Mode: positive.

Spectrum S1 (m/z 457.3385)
326.2439:65[C17H32N3O3+] 245.1861:390[C12H25N2O3+] 227.1754:46[C12H23N2O2+] 213.1599:429[C11H21N2O2+] 199.1806:69[C11H23N2O+] 185.1650:496[C10H21N2O+] 136.0759:37 132.1021:38 120.0811:117 86.0970:999[C5H12N+]
Annotation: Ion C23H45N4O5+, likely [M+H]+ of C23H44N4O5; structure open. Eluted at 5.7 min.

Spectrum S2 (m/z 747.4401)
615.3871:88[C32H51N6O6+] 502.3017:146[C25H44NO9+] 389.2183:159 374.2433:56 276.1342:564[C14H18N3O3+] 261.1595:48[C15H21N2O2+] 259.1078:95[C14H15N2O3+] 242.1496:83[C11H20N3O3+] 233.1647:65[C14H21N2O+] 227.1754:337[C12H23N2O2+] 214.1547:66[C10H20N3O2+] 199.1805:541[C11H23N2O+] 197.1286:98[C10H17N2O2+] 196.1441:58[C10H18N3O+] 165.1023:306[C9H13N2O+] 133.0607:111[C4H9N2O3+] 129.1026:58 120.0810:999 101.0714:104[C4H9N2O+] 86.0970:867[C5H12N+] 84.0813:53[C5H10N+] 84.0450:119[C4H6NO+]
Annotation: Ion C36H59N8O9+, likely [M+H]+ of C36H58N8O9; structure open. Eluted at 5.8 min.

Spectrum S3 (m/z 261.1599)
261.1584:33[precursor] 200.0820:72 174.1026:70 138.0914:999[C8H12NO+] 136.0758:374[C8H10NO+] 126.0915:217[C7H12NO+] 124.0759:284[C7H10NO+]
Annotation: Ion C15H21N2O2+, likely [M+H]+ of C15H20N2O2; structure open. Eluted at 5.8 min.

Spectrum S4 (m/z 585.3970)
454.3025:89[C22H40N5O5+] 426.3077:66[C21H40N5O4+] 359.2294:49[C16H31N4O5+] 341.2184:447[C16H29N4O4+] 296.1966:34 228.1343:316[C10H18N3O3+] 227.1754:265[C12H23N2O2+] 200.1394:445[C9H18N3O2+] 199.1806:455[C11H23N2O+] 183.1130:108[C9H15N2O2+] 155.1180:58[C8H15N2O+] 120.0811:77 87.0559:69[C3H7N2O+] 86.0970:999[C5H12N+]
Annotation: Ion C28H53N6O7+, likely [M+H]+ of C28H52N6O7; structure open. Eluted at 5.8 min.

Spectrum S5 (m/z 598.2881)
376.1868:180[C19H26N3O5+] 330.1815:31 263.1026:337[C13H15N2O4+] 261.1600:70[C15H21N2O2+] 235.1078:162[C12H15N2O3+] 233.1649:111[C14H21N2O+] 229.1181:31 223.1078:139[C11H15N2O3+] 217.0974:140[C12H13N2O2+] 201.1233:60[C9H17N2O3+] 191.1183:41[C11H15N2O+] 136.0758:37 129.1024:56 120.0810:862 86.0970:999[C5H12N+] 84.0814:57[C5H10N+] 84.0451:35
Annotation: Ion C30H40N5O8+, likely [M+H]+ of C30H39N5O8; structure open. Eluted at 5.8 min.

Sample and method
Source given for the study: Lingulodinium
Instrument: Q Exactive
Preparation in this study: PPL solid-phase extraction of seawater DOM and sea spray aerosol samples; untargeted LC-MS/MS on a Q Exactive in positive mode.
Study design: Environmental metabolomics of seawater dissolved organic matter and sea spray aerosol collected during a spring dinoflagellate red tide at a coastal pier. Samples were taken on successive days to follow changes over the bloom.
Setting: coastal pier, red tide bloom
Method: positive mode
Material: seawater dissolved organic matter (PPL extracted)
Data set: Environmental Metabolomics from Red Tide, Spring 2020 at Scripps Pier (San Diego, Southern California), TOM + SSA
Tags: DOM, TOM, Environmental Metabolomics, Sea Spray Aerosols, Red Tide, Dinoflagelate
